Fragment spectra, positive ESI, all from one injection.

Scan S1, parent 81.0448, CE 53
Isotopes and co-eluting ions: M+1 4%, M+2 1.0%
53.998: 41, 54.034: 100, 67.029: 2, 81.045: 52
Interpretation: C4H5N2+; most likely C4H4N2 as [M+H]+. No structure assigned. tR 29.0 min.
Possible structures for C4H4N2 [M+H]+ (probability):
- Pyrimidine, c1cncnc1: 0.30
- Pyrazine, c1cnccn1: 0.17
- Succinonitrile, N#CCCC#N: 0.09
- Pyridazine, c1ccnnc1: 0.08
- cyclobut-3-ene-1,2-diimine, N=c1ccc1=N: 0.06
- not listed: 0.30
Peak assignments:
- 54.034: C3H4N+ loss of HCN
- 81.045: precursor

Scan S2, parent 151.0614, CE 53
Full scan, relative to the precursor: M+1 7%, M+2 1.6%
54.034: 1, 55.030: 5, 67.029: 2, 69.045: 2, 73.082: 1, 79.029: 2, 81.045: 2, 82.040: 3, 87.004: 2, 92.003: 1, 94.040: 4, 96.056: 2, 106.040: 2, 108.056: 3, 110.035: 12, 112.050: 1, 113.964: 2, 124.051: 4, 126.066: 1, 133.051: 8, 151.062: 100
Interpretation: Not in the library, but it fragments like Hypoxanthine (O=c1[nH]cnc2[nH]cnc12) offset by +14.0157 = +CH2. Likely C6H6N4O, observed as [M+H]+. The formula is firmer than the structure. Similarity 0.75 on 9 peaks. tR 29.0 min.
Peak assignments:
- 54.034: C3H4N+ loss of C3H3N3O
- 55.030: C2H3N2+ loss of C4H4N2O
- 67.029: C3H3N2+ loss of C3H4N2O
- 69.045: C3H5N2+ loss of C3H2N2O
- 79.029: C4H3N2+ loss of C2H4N2O
- 81.045: C4H5N2+ loss of C2H2N2O
- 82.040: C3H4N3+ loss of C3H3NO
- 94.040: C4H4N3+ loss of C2H3NO
- 96.056: C4H6N3+ loss of C2HNO
- 106.040: C5H4N3+ loss of CH3NO
- 108.056: C5H6N3+ loss of HNCO
- 110.035: C4H4N3O+ loss of C2H3N
- 124.051: C5H6N3O+ loss of HCN
- 133.051: C6H5N4+ loss of H2O
- 151.062: precursor

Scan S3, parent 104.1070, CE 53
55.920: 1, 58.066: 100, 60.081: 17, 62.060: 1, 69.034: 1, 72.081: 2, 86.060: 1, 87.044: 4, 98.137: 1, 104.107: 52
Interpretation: Composition C5H14NO+; not identified further. Class: Organonitrogen compounds. tR 29.0 min.
Peak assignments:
- 58.066: C3H8N+ loss of C2H6O
- 60.081: C3H10N+ loss of C2H4O
- 104.107: precursor

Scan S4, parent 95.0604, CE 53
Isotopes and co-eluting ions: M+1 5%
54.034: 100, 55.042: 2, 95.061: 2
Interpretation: Composition C5H7N2+; not identified further. tR 29.0 min.
Peak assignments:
- 54.034: C3H4N+ loss of C2H3N
- 95.061: precursor

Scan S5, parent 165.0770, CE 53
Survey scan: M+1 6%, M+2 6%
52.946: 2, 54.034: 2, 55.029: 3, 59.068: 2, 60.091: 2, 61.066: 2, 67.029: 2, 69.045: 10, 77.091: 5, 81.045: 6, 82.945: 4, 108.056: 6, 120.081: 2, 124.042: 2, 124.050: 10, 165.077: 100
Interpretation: Composition C7H9N4O+; not identified further. tR 29.0 min.
Peak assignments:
- 54.034: C3H4N+ loss of C4H5N3O
- 55.029: C2H3N2+ loss of C5H6N2O
- 67.029: C3H3N2+ loss of C4H6N2O
- 69.045: C3H5N2+ loss of C4H4N2O
- 81.045: C4H5N2+ loss of C3H4N2O
- 108.056: C5H6N3+ loss of C2H3NO
- 124.050: C5H6N3O+ loss of C2H3N
- 165.077: precursor

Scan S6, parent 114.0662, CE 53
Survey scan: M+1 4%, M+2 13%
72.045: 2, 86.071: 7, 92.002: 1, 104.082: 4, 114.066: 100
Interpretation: Composition C4H8N3O+; not identified further. tR 29.1 min.
Possible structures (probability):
- Creatinine, Cn1cc(O)nc1N as [M+H]+: 0.14
- Creatine, CN(CC(=O)O)C(=N)N as [M+H-H2O]+: 0.12
- not listed: 0.74
Peak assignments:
- 72.045: C3H6NO+ loss of CH2N2
- 86.071: C3H8N3+ loss of CO
- 114.066: precursor

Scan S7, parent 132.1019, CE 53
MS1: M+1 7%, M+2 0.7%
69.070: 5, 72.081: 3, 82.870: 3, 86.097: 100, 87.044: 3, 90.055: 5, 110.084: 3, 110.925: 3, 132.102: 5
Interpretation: C6H14NO2+; most likely C6H13NO2 as [M+H]+. No structure assigned. Class: Carboxylic acids and derivatives. tR 29.1 min.
Possible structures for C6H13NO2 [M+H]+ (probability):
- 2-(propylamino)propanoic acid, CCCNC(C)C(=O)O: 0.10
- Leucine, CC(C)CC(N)C(=O)O: 0.09
- not listed: 0.81
Peak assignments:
- 69.070: C5H9+ loss of CH5NO2
- 86.097: C5H12N+ loss of CH2O2
- 90.055: C3H8NO2+ loss of C3H6
- 132.102: precursor

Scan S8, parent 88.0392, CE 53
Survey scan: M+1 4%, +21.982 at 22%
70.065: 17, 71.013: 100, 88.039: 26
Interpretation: Composition C3H6NO2+; not identified further. tR 29.1 min.
Peak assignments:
- 71.013: C3H3O2+ loss of NH3
- 88.039: precursor

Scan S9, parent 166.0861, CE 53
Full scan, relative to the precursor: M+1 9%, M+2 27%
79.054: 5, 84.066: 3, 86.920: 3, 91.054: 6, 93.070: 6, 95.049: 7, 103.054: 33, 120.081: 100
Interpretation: Putatively Phenylalanine (C9H11NO2, [M+H]+): C(=O)(O)C(N)Cc1ccccc1. Class: Carboxylic acids and derivatives. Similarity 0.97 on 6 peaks. tR 29.2 min.
Peak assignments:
- 79.054: C6H7+ from *c1ccccc1
- 91.054: C7H7+ benzyl/tropylium
- 93.070: C7H9+ from *Cc1ccccc1
- 95.049: C6H7O+ loss of C3H5NO
- 103.054: C8H7+ loss of CH5NO2
- 120.081: C8H10N+ phenylalanine immonium

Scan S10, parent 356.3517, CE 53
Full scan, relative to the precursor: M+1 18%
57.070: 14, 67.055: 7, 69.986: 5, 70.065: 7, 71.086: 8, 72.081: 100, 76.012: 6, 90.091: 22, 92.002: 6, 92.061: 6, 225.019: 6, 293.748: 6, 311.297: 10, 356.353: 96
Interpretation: C22H46NO2+; most likely C22H45NO2 as [M+H]+. No structure assigned. Class: Fatty Acyls. tR 29.3 min.
Possible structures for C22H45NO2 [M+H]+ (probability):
- 2-(dimethylamino)ethyl octadecanoate, CCCCCCCCCCCCCCCCCC(=O)OCCN(C)C: 0.28
- 1-(dimethylamino)ethyl octadecanoate, CCCCCCCCCCCCCCCCCC(=O)OC(C)N(C)C: 0.04
- not listed: 0.68
Peak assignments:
- 57.070: C4H9+
- 67.055: C5H7+
- 70.065: C4H8N+
- 71.086: C5H11+
- 72.081: C4H10N+
- 90.091: C4H12NO+
- 356.353: precursor

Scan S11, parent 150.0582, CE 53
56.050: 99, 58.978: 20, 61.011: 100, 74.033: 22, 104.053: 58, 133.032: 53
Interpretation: No annotation. tR 29.3 min.

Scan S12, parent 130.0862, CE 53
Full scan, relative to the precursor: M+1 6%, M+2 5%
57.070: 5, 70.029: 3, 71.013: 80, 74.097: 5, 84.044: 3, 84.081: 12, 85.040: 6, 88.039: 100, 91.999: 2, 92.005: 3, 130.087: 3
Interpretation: C6H12NO2+; most likely C6H11NO2 as [M+H]+. No structure assigned. tR 29.3 min.
Possible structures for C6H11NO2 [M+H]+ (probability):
- CC(C)NC(=O)C=CO (in silico): 0.09
- 3-propoxyprop-2-enamide, CCCOC=CC(N)=O: 0.03
- 3-hydroxy-N-propylprop-2-enamide, CCCNC(=O)C=CO: 0.03
- not listed: 0.85
Peak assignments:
- 57.070: C4H9+ loss of C2H3NO2
- 71.013: C3H3O2+ loss of C3H9N
- 74.097: C4H12N+ loss of C2O2
- 84.081: C5H10N+ loss of CH2O2
- 88.039: C3H6NO2+ loss of C3H6
- 130.087: precursor

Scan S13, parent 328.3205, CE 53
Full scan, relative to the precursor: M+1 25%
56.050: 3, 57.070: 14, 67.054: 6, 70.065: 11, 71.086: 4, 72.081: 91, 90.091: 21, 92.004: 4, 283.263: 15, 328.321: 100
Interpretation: C20H42NO2+; most likely C20H41NO2 as [M+H]+. No structure assigned. Class: Fatty Acyls. tR 29.3 min.
Possible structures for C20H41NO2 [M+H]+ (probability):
- 2-(dimethylamino)ethyl hexadecanoate, CCCCCCCCCCCCCCCC(=O)OCCN(C)C: 0.16
- 1-(dimethylamino)ethyl hexadecanoate, CCCCCCCCCCCCCCCC(=O)OC(C)N(C)C: 0.09
- not listed: 0.75
Peak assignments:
- 57.070: C4H9+
- 67.054: C5H7+
- 70.065: C4H8N+
- 71.086: C5H11+
- 72.081: C4H10N+
- 90.091: C4H12NO+
- 283.263: C18H35O2+ loss of C2H7N
- 328.321: precursor

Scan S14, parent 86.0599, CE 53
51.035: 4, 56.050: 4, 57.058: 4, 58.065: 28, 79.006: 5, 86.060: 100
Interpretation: Composition C4H8NO+; not identified further. tR 29.3 min.
Peak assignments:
- 56.050: C3H6N+ loss of CH2O
- 58.065: C3H8N+ loss of CO
- 86.060: precursor

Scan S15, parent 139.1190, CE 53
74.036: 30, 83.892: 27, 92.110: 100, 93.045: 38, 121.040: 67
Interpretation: Unassigned. tR 29.3 min.

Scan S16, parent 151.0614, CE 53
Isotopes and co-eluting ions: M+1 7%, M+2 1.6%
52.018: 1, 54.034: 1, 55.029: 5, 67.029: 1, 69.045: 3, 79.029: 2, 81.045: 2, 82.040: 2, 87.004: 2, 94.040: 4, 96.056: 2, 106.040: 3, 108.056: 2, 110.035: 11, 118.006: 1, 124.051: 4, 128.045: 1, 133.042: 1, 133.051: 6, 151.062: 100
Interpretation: Composition C6H7N4O+; not identified further. Class: Imidazopyrimidines. tR 29.4 min.
Peak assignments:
- 52.018: C3H2N+ loss of C3H5N3O
- 54.034: C3H4N+ loss of C3H3N3O
- 55.029: C2H3N2+ loss of C4H4N2O
- 67.029: C3H3N2+ loss of C3H4N2O
- 69.045: C3H5N2+ loss of C3H2N2O
- 79.029: C4H3N2+ loss of C2H4N2O
- 81.045: C4H5N2+ loss of C2H2N2O
- 82.040: C3H4N3+ loss of C3H3NO
- 94.040: C4H4N3+ loss of C2H3NO
- 96.056: C4H6N3+ loss of C2HNO
- 106.040: C5H4N3+ loss of CH3NO
- 108.056: C5H6N3+ loss of HNCO
- 110.035: C4H4N3O+ loss of C2H3N
- 124.051: C5H6N3O+ loss of HCN
- 133.051: C6H5N4+ loss of H2O
- 151.062: precursor

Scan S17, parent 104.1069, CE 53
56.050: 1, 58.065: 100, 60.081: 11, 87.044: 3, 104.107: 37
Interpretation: Composition C5H14NO+; not identified further. tR 29.4 min.
Peak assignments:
- 58.065: C3H8N+ loss of C2H6O
- 60.081: C3H10N+ loss of C2H4O
- 104.107: precursor

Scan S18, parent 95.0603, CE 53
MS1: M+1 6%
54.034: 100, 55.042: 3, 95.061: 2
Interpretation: Composition C5H7N2+; not identified further. tR 29.4 min.
Peak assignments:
- 54.034: C3H4N+ loss of C2H3N
- 95.061: precursor

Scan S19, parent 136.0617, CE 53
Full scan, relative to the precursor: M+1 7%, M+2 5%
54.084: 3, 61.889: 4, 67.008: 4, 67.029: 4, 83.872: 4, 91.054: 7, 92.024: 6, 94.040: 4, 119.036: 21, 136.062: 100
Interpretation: Composition C5H6N5+; not identified further. Class: Imidazopyrimidines. tR 29.4 min.
Peak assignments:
- 67.029: C3H3N2+ loss of C2H3N3
- 92.024: C4H2N3+ loss of CH4N2
- 94.040: C4H4N3+ loss of CH2N2
- 119.036: C5H3N4+ loss of NH3
- 136.062: precursor

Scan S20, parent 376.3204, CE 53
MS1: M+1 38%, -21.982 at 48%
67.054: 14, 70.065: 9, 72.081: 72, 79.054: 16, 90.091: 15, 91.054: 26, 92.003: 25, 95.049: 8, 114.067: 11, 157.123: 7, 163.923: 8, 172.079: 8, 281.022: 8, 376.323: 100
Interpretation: C24H42NO2+; most likely C24H41NO2 as [M+H]+. No structure assigned. Class: Fatty Acyls. tR 29.4 min.
Possible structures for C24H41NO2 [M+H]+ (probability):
- CCCCCC=CCC=CCC=CCC=CCCCC(=O)OCCN(C)C: 0.46
- CCCCCCC#CC1CCCC1CC=CCCCC(=O)OCCN(C)C: 0.09
- N-(4-hydroxybutyl)icosa-5,8,11,14-tetraenamide, CCCCCC=CCC=CCC=CCC=CCCCC(=O)NCCCCO: 0.08
- not listed: 0.37
Peak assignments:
- 67.054: C5H7+
- 70.065: C4H8N+
- 72.081: C4H10N+
- 79.054: C6H7+
- 90.091: C4H12NO+
- 91.054: C7H7+
- 95.049: C6H7O+
- 157.123: C9H17O2+
- 376.323: precursor

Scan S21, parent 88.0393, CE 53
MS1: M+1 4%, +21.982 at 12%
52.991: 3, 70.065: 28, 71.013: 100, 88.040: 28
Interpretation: Composition C3H6NO2+; not identified further. tR 29.5 min.
Peak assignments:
- 71.013: C3H3O2+ loss of NH3
- 88.040: precursor

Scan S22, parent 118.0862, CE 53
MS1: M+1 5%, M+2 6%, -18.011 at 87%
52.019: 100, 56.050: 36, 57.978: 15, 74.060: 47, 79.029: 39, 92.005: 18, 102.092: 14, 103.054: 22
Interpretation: Composition C5H12NO2+; not identified further. tR 29.5 min.
Peak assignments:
- 52.019: C3H2N+ loss of C2H10O2
- 56.050: C3H6N+ loss of C2H6O2
- 74.060: C3H8NO+ loss of C2H4O

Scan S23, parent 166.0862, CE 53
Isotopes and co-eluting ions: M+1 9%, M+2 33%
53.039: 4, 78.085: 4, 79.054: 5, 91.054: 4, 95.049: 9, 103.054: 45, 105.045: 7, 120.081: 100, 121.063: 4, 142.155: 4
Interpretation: C9H11NO2, seen as [M+H]+. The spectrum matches Phenylalanine, NC(Cc1ccccc1)C(=O)O (MSI level 2). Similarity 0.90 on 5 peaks. tR 29.6 min.
Peak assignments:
- 53.039: C4H5+ loss of C5H7NO2
- 79.054: C6H7+ from *c1ccccc1
- 91.054: C7H7+ benzyl/tropylium
- 95.049: C6H7O+ loss of C3H5NO
- 103.054: C8H7+ loss of CH5NO2
- 120.081: C8H10N+ phenylalanine immonium

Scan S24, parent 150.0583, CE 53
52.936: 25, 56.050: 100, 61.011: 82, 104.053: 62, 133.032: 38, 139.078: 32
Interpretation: No confident match or formula. tR 29.6 min.

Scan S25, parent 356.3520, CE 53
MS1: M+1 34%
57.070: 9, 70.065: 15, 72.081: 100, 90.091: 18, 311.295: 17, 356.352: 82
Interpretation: C22H46NO2+; most likely C22H45NO2 as [M+H]+. No structure assigned. Class: Fatty Acyls. tR 29.6 min.
Possible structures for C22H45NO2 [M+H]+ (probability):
- 2-(dimethylamino)ethyl octadecanoate, CCCCCCCCCCCCCCCCCC(=O)OCCN(C)C: 0.28
- 1-(dimethylamino)ethyl octadecanoate, CCCCCCCCCCCCCCCCCC(=O)OC(C)N(C)C: 0.04
- not listed: 0.68
Peak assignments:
- 57.070: C4H9+
- 70.065: C4H8N+
- 72.081: C4H10N+
- 90.091: C4H12NO+
- 311.295: C20H39O2+ loss of C2H7N
- 356.352: precursor

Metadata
Mass spectrometer: Thermo Q Exactive Orbitrap
Run type: pooled QC
Run details: sample source: Quality Control; chromatography: HILIC; Merck SeQuant ZIC-HILIC (150 x 2.1 mm, 5 µm); treatment group: Quality Control; material: Duodenum
Title: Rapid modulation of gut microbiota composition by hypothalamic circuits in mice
